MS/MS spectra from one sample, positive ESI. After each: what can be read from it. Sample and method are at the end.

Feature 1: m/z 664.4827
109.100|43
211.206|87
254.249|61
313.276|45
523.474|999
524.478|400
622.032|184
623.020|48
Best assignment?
Ion formula C35H71NO8P+; adduct and structure open. Class: Glycerophospholipids. (p = 1.00). tR 18.7 min.
Peaks:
  m/z 109.100 C8H13+
  m/z 211.206 C14H27O+
  m/z 254.249 C16H32NO+
  m/z 313.276 C19H37O3+
  m/z 523.474 C33H63O4+

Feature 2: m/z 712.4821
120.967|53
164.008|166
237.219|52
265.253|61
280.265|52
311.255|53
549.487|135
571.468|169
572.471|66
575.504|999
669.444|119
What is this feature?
Likely formula C37H72NO8P ([M+Na]+, ion C37H72NNaO8P+). Class: Glycerophospholipids. (p = 0.91). tR 18.9 min.
Peaks:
  m/z 120.967 C2H2O4P+
  m/z 164.008 C2H8NNaO4P+
  m/z 280.265 C18H34NO+
  m/z 571.468 C35H64NaO4+
  m/z 575.504 C35H68NaO4+
  m/z 669.444 C35H67NaO8P+ (C2H5N lost)

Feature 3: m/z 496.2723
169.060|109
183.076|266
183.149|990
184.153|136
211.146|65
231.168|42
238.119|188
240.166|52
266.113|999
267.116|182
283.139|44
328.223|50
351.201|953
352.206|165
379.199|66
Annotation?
Likely formula C23H37N5O7 ([M+H]+, ion C23H38N5O7+). Class: Polypeptides. (p = 0.99). tR 9.2 min.
Chance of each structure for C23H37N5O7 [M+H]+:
  CCC(C)C(NC(=O)C1CCCN1C(=O)CNC(=O)C1CCC(=O)N1)C(=O)NC(C(=O)O)C(C)C (in silico): 15%
  CC(C)CC(NC(=O)C1CCCN1C(=O)CNC(=O)C1CCC(=O)N1)C(=O)NC(C(=O)O)C(C)C (in silico): 4%
  not listed: 81%
Peaks:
  m/z 169.060 C7H9N2O3+
  m/z 183.076 C8H11N2O3+
  m/z 183.149 C10H19N2O+
  m/z 211.146 C11H19N2O2+
  m/z 231.168 C11H23N2O3+
  m/z 238.119 C11H16N3O3+
  m/z 240.166 C7H22N5O4+
  m/z 266.113 C12H16N3O4+
  m/z 283.139 C12H19N4O4+
  m/z 351.201 C17H27N4O4+
  m/z 379.199 C18H27N4O5+

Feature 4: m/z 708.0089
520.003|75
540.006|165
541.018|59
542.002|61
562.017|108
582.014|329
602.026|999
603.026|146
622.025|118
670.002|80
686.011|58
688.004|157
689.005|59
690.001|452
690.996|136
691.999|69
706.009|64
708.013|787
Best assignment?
Best formula C20H23BrFN3O19 as [M+H]+; not identified further. tR 1.1 min.
Peaks:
  m/z 602.026 C18H22BrFN3O14+
  m/z 688.004 C20H23BrN3O19+ (HF lost)
  m/z 690.001 C20H22BrFN3O18+ (H2O lost)
  m/z 690.996 C20H21BrFN2O19+ (NH3 lost)

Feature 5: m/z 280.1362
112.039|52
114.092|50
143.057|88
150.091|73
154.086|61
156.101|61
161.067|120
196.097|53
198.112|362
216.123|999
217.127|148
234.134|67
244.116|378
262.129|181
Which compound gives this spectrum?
Likely formula C11H21NO7 ([M+H]+, ion C11H22NO7+). Class: Carboxylic acids and derivatives. (p = 0.98). tR 2.4 min.
Chance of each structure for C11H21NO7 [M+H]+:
  CC(C)C(NCC(=O)C(O)C(O)C(O)CO)C(=O)O: 22%
  N-(1-Deoxy-1-fructosyl)valine, CC(C)C(NCC1(O)OC(CO)C(O)C1O)C(=O)O: 20%
  N-(1-deoxy-fructopyranos-1-yl)-valine betaine, CC(C)C(NCC1(O)OCC(O)C(O)C1O)C(=O)O: 19%
  CC(C)C(NC(C=O)C(O)C(O)C(O)CO)C(=O)O: 8%
  not listed: 31%
Peaks:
  m/z 112.039 C5H6NO2+
  m/z 114.092 C6H12NO+
  m/z 150.091 C9H12NO+
  m/z 154.086 C8H12NO2+
  m/z 156.101 C8H14NO2+
  m/z 196.097 C10H14NO3+ (CH8O4 lost)
  m/z 198.112 C10H16NO3+ (CH6O4 lost)
  m/z 216.123 C10H18NO4+ (CH2O2 + H2O lost)
  m/z 234.134 C10H20NO5+ (CH2O2 lost)
  m/z 244.116 C11H18NO5+ (2 H2O lost)
  m/z 262.129 C11H20NO6+ (H2O lost)

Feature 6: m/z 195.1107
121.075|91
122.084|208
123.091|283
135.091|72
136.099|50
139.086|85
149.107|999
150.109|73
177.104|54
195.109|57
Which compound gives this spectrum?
Likely formula C10H14N2O2 ([M+H]+, ion C10H15N2O2+). (p = 0.96). tR 9.1 min.
Chance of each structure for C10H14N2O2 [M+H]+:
  4-(5,6-dimethylpyrazin-2-yl)butanoic acid, Cc1ncc(CCCC(=O)O)nc1C: 10%
  Cc1cnc(C)c(CCCC(=O)O)n1 (in silico): 7%
  Cc1cnc(CCCC(=O)O)c(C)n1 (in silico): 4%
  not listed: 79%
Peaks:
  m/z 121.075 C7H9N2+ (C3H6O2 lost)
  m/z 123.091 C7H11N2+ (C3H4O2 lost)
  m/z 135.091 C8H11N2+ (C2H4O2 lost)
  m/z 139.086 C7H11N2O+ (C3H4O lost)
  m/z 149.107 C9H13N2+ (CH2O2 lost)
  m/z 177.104 C10H13N2O+ (H2O lost)

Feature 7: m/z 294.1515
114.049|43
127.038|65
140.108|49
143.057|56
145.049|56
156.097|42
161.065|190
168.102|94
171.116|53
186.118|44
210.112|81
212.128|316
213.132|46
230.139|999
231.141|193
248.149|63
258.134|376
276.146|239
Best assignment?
Likely formula C12H23NO7 ([M+H]+, ion C12H24NO7+). Class: Carboxylic acids and derivatives. (p = 0.96). tR 5.3 min.
Chance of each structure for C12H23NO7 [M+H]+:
  CC(C)CC(NC(C=O)C(O)C(O)C(O)CO)C(=O)O: 6%
  CC(C)CC(NCC(=O)C(O)C(O)C(O)CO)C(=O)O: 5%
  not listed: 89%
Peaks:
  m/z 127.038 C6H7O3+
  m/z 140.108 C8H14NO+
  m/z 145.049 C6H9O4+
  m/z 168.102 C9H14NO2+
  m/z 210.112 C11H16NO3+ (CH8O4 lost)
  m/z 212.128 C11H18NO3+ (CH6O4 lost)
  m/z 230.139 C11H20NO4+ (CH2O2 + H2O lost)
  m/z 248.149 C11H22NO5+ (CH2O2 lost)
  m/z 258.134 C12H20NO5+ (2 H2O lost)
  m/z 276.146 C12H22NO6+ (H2O lost)

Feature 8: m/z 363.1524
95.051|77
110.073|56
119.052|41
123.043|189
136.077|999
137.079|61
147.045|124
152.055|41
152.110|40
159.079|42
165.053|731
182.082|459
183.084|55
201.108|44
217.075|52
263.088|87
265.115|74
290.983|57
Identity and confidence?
Ion formula C18H23N2O6+; adduct and structure open. Class: Carboxylic acids and derivatives. (p = 1.00). tR 3.7 min.
Chance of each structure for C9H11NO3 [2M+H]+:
  Tyrosine, NC(Cc1ccc(O)cc1)C(=O)O: 30%
  not listed: 70%
Peaks:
  m/z 95.051 C6H7O+
  m/z 123.043 C7H7O2+
  m/z 136.077 C8H10NO+
  m/z 147.045 C9H7O2+
  m/z 152.055 C4H10NO5+
  m/z 159.079 C11H11O+
  m/z 165.053 C9H9O3+
  m/z 182.082 C9H12NO3+
  m/z 217.075 C15H9N2+
  m/z 265.115 C13H17N2O4+ (C5H6O2 lost)

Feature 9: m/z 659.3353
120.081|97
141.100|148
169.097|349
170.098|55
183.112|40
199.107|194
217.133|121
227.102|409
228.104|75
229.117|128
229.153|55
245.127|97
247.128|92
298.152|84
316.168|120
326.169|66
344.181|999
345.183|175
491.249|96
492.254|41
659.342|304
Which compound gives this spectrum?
Likely formula C32H46N6O9 ([M+H]+, ion C32H47N6O9+). (p = 0.99). tR 8.8 min.
Chance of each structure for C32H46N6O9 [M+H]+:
  CC(N)C(=O)N1CCCC1C(=O)NC(Cc1ccccc1)C(=O)N1CCCC1C(=O)NC(CCC(=O)O)C(=O)NC(C(=O)O)C(C)C (in silico): 23%
  not listed: 77%
Peaks:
  m/z 120.081 C8H10N+
  m/z 169.097 C8H13N2O2+
  m/z 183.112 C9H15N2O2+
  m/z 199.107 C9H15N2O3+
  m/z 217.133 C13H17N2O+
  m/z 229.153 C11H21N2O3+
  m/z 659.342 C32H47N6O9+ precursor

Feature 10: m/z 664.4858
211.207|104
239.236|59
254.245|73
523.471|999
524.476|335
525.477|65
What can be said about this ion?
Ion formula C35H71NO8P+; adduct and structure open. Class: Glycerophospholipids. (p = 1.00). tR 12.1 min.
Peaks:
  m/z 211.207 C14H27O+
  m/z 239.236 C16H31O+
  m/z 254.245 C16H32NO+
  m/z 523.471 C33H63O4+

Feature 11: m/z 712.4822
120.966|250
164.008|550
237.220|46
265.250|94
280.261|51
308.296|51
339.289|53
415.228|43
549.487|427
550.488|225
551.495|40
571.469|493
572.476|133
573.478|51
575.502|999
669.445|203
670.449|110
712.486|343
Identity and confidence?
Likely formula C37H72NO8P ([M+Na]+, ion C37H72NNaO8P+). Class: Glycerophospholipids. (p = 0.93). tR 19.7 min.
Peaks:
  m/z 164.008 C2H8NNaO4P+
  m/z 571.469 C35H64NaO4+
  m/z 575.502 C35H68NaO4+
  m/z 669.445 C35H67NaO8P+ (C2H5N lost)
  m/z 670.449 C34H66NNaO8P+ (C3H6 lost)
  m/z 712.486 C37H72NNaO8P+ precursor

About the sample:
Organism listed for the study: Colostethus panamansis
Mass spectrometer: maXis
Run details: extract: ethyl acetate; medium: R2A broth; setting: ventral skin
Project: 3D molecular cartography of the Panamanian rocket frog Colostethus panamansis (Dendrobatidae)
